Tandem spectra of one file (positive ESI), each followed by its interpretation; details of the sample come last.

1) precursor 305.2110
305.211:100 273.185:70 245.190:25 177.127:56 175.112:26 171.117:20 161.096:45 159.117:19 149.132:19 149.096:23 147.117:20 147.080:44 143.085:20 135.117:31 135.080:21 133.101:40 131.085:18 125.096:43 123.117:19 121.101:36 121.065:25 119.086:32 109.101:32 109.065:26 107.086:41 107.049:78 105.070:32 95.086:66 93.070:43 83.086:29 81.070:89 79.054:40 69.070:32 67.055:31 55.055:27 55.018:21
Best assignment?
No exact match. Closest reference: FA 18:4;O ([M+H-H2O]+ 275.2006), shifted by +30.0106 (+CH2O). (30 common, 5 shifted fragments) Ion formula C19H29O3+. The formula is firmer than the structure. RT = 6.6 min.
Assigned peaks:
m/z 55.018 C3H3O+
m/z 55.055 C4H7+
m/z 67.055 C5H7+
m/z 69.070 C5H9+
m/z 79.054 C6H7+
m/z 81.070 C6H9+
m/z 83.086 C6H11+
m/z 93.070 C7H9+
m/z 95.086 C7H11+
m/z 105.070 C8H9+
m/z 107.049 C7H7O+
m/z 107.086 C8H11+
m/z 109.065 C7H9O+
m/z 109.101 C8H13+
m/z 119.086 C9H11+
m/z 121.065 C8H9O+
m/z 123.117 C9H15+
m/z 125.096 C8H13O+
m/z 131.085 C10H11+
m/z 135.080 C9H11O+
m/z 143.085 C11H11+
m/z 147.080 C10H11O+
m/z 149.096 C10H13O+
m/z 159.117 C12H15+
m/z 161.096 C11H13O+
m/z 171.117 C13H15+
m/z 175.112 C12H15O+
m/z 177.127 C12H17O+
m/z 305.211 precursor

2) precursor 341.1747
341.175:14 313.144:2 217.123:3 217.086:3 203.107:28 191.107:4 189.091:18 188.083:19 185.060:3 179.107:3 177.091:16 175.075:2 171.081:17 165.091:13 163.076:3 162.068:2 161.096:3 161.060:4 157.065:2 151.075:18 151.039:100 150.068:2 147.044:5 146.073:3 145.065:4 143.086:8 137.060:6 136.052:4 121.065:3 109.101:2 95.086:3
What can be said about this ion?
Ion formula C21H25O4+; adduct and structure open. Confidence 0.99. RT = 6.7 min.
Assigned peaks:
m/z 137.060 C8H9O2+
m/z 143.086 C11H11+
m/z 147.044 C9H7O2+
m/z 151.039 C8H7O3+
m/z 151.075 C9H11O2+
m/z 161.060 C10H9O2+
m/z 165.091 C10H13O2+
m/z 171.081 C12H11O+
m/z 177.091 C11H13O2+
m/z 188.083 C12H12O2+•
m/z 189.091 C12H13O2+
m/z 191.107 C12H15O2+
m/z 203.107 C13H15O2+
m/z 341.175 precursor

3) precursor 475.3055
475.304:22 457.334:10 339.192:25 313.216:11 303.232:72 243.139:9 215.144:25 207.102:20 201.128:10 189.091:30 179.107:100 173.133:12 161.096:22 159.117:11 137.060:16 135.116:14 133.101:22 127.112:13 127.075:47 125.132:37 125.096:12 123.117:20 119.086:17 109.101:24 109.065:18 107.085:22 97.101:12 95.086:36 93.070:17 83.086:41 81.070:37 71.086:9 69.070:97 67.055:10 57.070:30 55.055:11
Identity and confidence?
Ion formula C28H43O6+; adduct and structure open. Confidence 0.94. RT = 6.7 min.
Assigned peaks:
m/z 55.055 C4H7+
m/z 57.070 C4H9+
m/z 67.055 C5H7+
m/z 69.070 C5H9+
m/z 71.086 C5H11+
m/z 81.070 C6H9+
m/z 83.086 C6H11+
m/z 93.070 C7H9+
m/z 95.086 C7H11+
m/z 97.101 C7H13+
m/z 107.085 C8H11+
m/z 109.065 C7H9O+
m/z 109.101 C8H13+
m/z 119.086 C9H11+
m/z 123.117 C9H15+
m/z 125.096 C8H13O+
m/z 125.132 C9H17+
m/z 127.075 C7H11O2+
m/z 127.112 C8H15O+
m/z 137.060 C8H9O2+
m/z 159.117 C12H15+
m/z 161.096 C11H13O+
m/z 173.133 C13H17+
m/z 179.107 C11H15O2+
m/z 189.091 C12H13O2+
m/z 201.128 C14H17O+
m/z 207.102 C12H15O3+
m/z 215.144 C15H19O+
m/z 243.139 C16H19O2+
m/z 303.232 C20H31O2+
m/z 313.216 C21H29O2+
m/z 475.304 precursor

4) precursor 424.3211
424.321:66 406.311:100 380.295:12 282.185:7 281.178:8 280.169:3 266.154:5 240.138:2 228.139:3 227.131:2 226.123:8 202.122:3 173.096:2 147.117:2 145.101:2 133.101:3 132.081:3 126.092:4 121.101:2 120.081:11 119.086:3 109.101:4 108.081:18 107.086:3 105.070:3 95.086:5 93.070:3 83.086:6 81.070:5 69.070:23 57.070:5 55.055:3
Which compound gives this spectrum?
Ion formula C28H42NO2+; adduct and structure open. Confidence 1.00. RT = 6.7 min.
Assigned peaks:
m/z 57.070 C4H9+
m/z 69.070 C5H9+
m/z 81.070 C6H9+
m/z 83.086 C6H11+
m/z 95.086 C7H11+
m/z 108.081 C7H10N+
m/z 109.101 C8H13+
m/z 120.081 C8H10N+
m/z 126.092 C7H12NO+
m/z 226.123 C15H16NO+
m/z 266.154 C18H20NO+
m/z 282.185 C19H24NO+
m/z 380.295 C26H38NO+ (loss of C2H4O)
m/z 406.311 C28H40NO+ (loss of H2O)
m/z 424.321 precursor

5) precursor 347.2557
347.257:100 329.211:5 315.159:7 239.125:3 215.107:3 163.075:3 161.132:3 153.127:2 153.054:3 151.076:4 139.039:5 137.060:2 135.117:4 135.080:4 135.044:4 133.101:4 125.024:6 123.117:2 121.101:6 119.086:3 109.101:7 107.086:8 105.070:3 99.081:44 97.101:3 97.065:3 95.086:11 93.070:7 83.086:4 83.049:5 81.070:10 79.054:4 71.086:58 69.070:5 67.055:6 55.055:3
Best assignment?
Ion formula C20H36NaO3+; adduct and structure open. This ion alone may not settle the call. Confidence 0.94. RT = 6.7 min.
Assigned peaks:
m/z 55.055 C4H7+
m/z 67.055 C5H7+
m/z 69.070 C5H9+
m/z 71.086 C5H11+
m/z 79.054 C6H7+
m/z 81.070 C6H9+
m/z 83.049 C5H7O+
m/z 83.086 C6H11+
m/z 93.070 C7H9+
m/z 95.086 C7H11+
m/z 97.065 C6H9O+
m/z 97.101 C7H13+
m/z 99.081 C6H11O+
m/z 105.070 C8H9+
m/z 107.086 C8H11+
m/z 109.101 C8H13+
m/z 119.086 C9H11+
m/z 123.117 C9H15+
m/z 135.080 C9H11O+
m/z 137.060 C8H9O2+
m/z 151.076 C9H11O2+
m/z 153.127 C10H17O+
m/z 161.132 C12H17+
m/z 347.257 precursor

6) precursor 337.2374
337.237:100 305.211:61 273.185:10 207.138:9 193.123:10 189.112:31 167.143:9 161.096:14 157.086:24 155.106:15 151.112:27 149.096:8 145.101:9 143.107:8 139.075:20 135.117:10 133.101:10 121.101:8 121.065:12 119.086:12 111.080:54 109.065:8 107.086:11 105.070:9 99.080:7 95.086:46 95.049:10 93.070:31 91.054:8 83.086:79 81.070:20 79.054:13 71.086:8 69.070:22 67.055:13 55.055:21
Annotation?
Ion formula C20H33O4+; adduct and structure open. Confidence 1.00. RT = 6.7 min.
Assigned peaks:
m/z 55.055 C4H7+
m/z 67.055 C5H7+
m/z 69.070 C5H9+
m/z 71.086 C5H11+
m/z 79.054 C6H7+
m/z 81.070 C6H9+
m/z 83.086 C6H11+
m/z 91.054 C7H7+
m/z 93.070 C7H9+
m/z 95.049 C6H7O+
m/z 95.086 C7H11+
m/z 99.080 C6H11O+
m/z 105.070 C8H9+
m/z 107.086 C8H11+
m/z 109.065 C7H9O+
m/z 111.080 C7H11O+
m/z 119.086 C9H11+
m/z 121.065 C8H9O+
m/z 139.075 C8H11O2+
m/z 143.107 C8H15O2+
m/z 149.096 C10H13O+
m/z 151.112 C10H15O+
m/z 155.106 C9H15O2+
m/z 157.086 C8H13O3+
m/z 161.096 C11H13O+
m/z 167.143 C11H19O+
m/z 189.112 C9H17O4+
m/z 193.123 C12H17O2+
m/z 207.138 C13H19O2+
m/z 273.185 C18H25O2+ (loss of C2H8O2)
m/z 305.211 C19H29O3+ (loss of CH4O)
m/z 337.237 precursor

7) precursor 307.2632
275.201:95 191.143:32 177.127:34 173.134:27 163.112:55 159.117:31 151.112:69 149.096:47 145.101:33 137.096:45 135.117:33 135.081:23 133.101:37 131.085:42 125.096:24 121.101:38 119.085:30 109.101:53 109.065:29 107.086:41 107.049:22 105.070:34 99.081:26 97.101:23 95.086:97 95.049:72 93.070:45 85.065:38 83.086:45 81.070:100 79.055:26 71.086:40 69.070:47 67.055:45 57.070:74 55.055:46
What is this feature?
Ion formula C20H35O2+; adduct and structure open. Confidence 1.00. RT = 6.7 min.
Assigned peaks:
m/z 55.055 C4H7+
m/z 57.070 C4H9+
m/z 67.055 C5H7+
m/z 69.070 C5H9+
m/z 71.086 C5H11+
m/z 79.055 C6H7+
m/z 81.070 C6H9+
m/z 83.086 C6H11+
m/z 85.065 C5H9O+
m/z 93.070 C7H9+
m/z 95.049 C6H7O+
m/z 95.086 C7H11+
m/z 97.101 C7H13+
m/z 99.081 C6H11O+
m/z 105.070 C8H9+
m/z 107.049 C7H7O+
m/z 107.086 C8H11+
m/z 109.065 C7H9O+
m/z 109.101 C8H13+
m/z 119.085 C9H11+
m/z 125.096 C8H13O+
m/z 131.085 C10H11+
m/z 135.081 C9H11O+
m/z 137.096 C9H13O+
m/z 149.096 C10H13O+
m/z 151.112 C10H15O+
m/z 159.117 C12H15+
m/z 163.112 C11H15O+
m/z 177.127 C12H17O+
m/z 191.143 C13H19O+

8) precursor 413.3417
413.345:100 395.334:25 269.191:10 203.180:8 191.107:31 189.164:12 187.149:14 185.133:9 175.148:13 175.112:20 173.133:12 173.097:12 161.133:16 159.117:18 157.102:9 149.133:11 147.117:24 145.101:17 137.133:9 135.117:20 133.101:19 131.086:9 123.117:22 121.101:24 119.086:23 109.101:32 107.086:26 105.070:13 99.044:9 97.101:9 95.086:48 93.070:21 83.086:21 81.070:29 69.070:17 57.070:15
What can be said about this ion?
No confident match or formula. RT = 6.7 min

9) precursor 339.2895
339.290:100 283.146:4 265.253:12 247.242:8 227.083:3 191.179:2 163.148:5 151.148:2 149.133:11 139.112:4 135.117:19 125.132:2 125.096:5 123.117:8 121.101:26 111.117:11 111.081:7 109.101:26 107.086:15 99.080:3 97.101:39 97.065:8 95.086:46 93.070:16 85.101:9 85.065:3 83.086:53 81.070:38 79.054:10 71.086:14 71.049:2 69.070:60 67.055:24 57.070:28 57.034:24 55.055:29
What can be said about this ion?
Likely formula C21H40O4 ([M+H-H2O]+, ion C21H39O3+). Likely class: Glycerolipids. Confidence 0.98. RT = 6.8 min.
Assigned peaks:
m/z 55.055 C4H7+
m/z 57.034 C3H5O+
m/z 57.070 C4H9+
m/z 67.055 C5H7+
m/z 69.070 C5H9+
m/z 71.049 C4H7O+
m/z 71.086 C5H11+
m/z 79.054 C6H7+
m/z 81.070 C6H9+
m/z 83.086 C6H11+
m/z 85.065 C5H9O+
m/z 85.101 C6H13+
m/z 93.070 C7H9+
m/z 95.086 C7H11+
m/z 97.065 C6H9O+
m/z 97.101 C7H13+
m/z 99.080 C6H11O+
m/z 107.086 C8H11+
m/z 109.101 C8H13+
m/z 111.081 C7H11O+
m/z 111.117 C8H15+
m/z 123.117 C9H15+
m/z 125.096 C8H13O+
m/z 139.112 C9H15O+
m/z 149.133 C11H17+
m/z 163.148 C12H19+
m/z 247.242 C18H31+ (loss of C3H8O3)
m/z 265.253 C18H33O+ (loss of C3H6O2)
m/z 339.290 precursor

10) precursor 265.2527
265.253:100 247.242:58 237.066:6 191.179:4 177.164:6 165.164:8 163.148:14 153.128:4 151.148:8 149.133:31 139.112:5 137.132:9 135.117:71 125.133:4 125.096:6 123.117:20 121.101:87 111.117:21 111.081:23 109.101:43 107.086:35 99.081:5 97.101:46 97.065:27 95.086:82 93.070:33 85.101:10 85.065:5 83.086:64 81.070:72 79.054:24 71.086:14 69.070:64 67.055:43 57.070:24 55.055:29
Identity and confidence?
Ion formula C18H33O+; adduct and structure open. Likely class: Fatty Acyls. Confidence 1.00. RT = 6.8 min.
Assigned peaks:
m/z 55.055 C4H7+
m/z 57.070 C4H9+
m/z 67.055 C5H7+
m/z 69.070 C5H9+
m/z 71.086 C5H11+
m/z 79.054 C6H7+
m/z 81.070 C6H9+
m/z 83.086 C6H11+
m/z 85.065 C5H9O+
m/z 85.101 C6H13+
m/z 93.070 C7H9+
m/z 95.086 C7H11+
m/z 97.065 C6H9O+
m/z 97.101 C7H13+
m/z 99.081 C6H11O+
m/z 107.086 C8H11+
m/z 109.101 C8H13+
m/z 111.081 C7H11O+
m/z 111.117 C8H15+
m/z 123.117 C9H15+
m/z 125.096 C8H13O+
m/z 125.133 C9H17+
m/z 137.132 C10H17+
m/z 139.112 C9H15O+
m/z 149.133 C11H17+
m/z 151.148 C11H19+
m/z 153.128 C10H17O+
m/z 163.148 C12H19+
m/z 165.164 C12H21+
m/z 177.164 C13H21+ (loss of C5H12O)
m/z 191.179 C14H23+ (loss of C4H10O)
m/z 247.242 C18H31+ (loss of H2O)
m/z 265.253 precursor

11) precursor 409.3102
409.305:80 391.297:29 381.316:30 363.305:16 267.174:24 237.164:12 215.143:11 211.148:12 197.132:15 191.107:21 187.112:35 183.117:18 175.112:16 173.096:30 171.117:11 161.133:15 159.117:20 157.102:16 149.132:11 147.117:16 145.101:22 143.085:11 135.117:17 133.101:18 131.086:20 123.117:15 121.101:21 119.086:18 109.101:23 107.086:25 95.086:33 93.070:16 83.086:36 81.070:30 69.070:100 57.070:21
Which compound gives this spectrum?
No annotation. RT = 6.8 min

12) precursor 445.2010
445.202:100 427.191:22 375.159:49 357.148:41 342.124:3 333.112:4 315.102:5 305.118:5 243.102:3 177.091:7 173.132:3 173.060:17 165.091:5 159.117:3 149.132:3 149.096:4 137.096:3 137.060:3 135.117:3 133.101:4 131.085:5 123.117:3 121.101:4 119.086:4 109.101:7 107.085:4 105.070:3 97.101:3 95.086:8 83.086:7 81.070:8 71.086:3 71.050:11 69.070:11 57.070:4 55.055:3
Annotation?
Best ion formula, uncertain: C28H29O5+. Confidence 0.67. RT = 6.8 min.
Assigned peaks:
m/z 55.055 C4H7+
m/z 57.070 C4H9+
m/z 69.070 C5H9+
m/z 71.050 C4H7O+
m/z 71.086 C5H11+
m/z 81.070 C6H9+
m/z 83.086 C6H11+
m/z 95.086 C7H11+
m/z 97.101 C7H13+
m/z 105.070 C8H9+
m/z 107.085 C8H11+
m/z 109.101 C8H13+
m/z 119.086 C9H11+
m/z 123.117 C9H15+
m/z 131.085 C10H11+
m/z 137.060 C8H9O2+
m/z 137.096 C9H13O+
m/z 149.096 C10H13O+
m/z 149.132 C11H17+
m/z 159.117 C12H15+
m/z 165.091 C10H13O2+
m/z 173.060 C11H9O2+
m/z 173.132 C13H17+
m/z 177.091 C11H13O2+
m/z 243.102 C15H15O3+
m/z 315.102 C21H15O3+
m/z 333.112 C21H17O4+
m/z 357.148 C24H21O3+ (loss of C4H8O2)
m/z 375.159 C24H23O4+ (loss of C4H6O)
m/z 427.191 C28H27O4+ (loss of H2O)
m/z 445.202 precursor

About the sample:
Source given for the study: environmental samples
Mass spectrometer: Q Exactive
Method: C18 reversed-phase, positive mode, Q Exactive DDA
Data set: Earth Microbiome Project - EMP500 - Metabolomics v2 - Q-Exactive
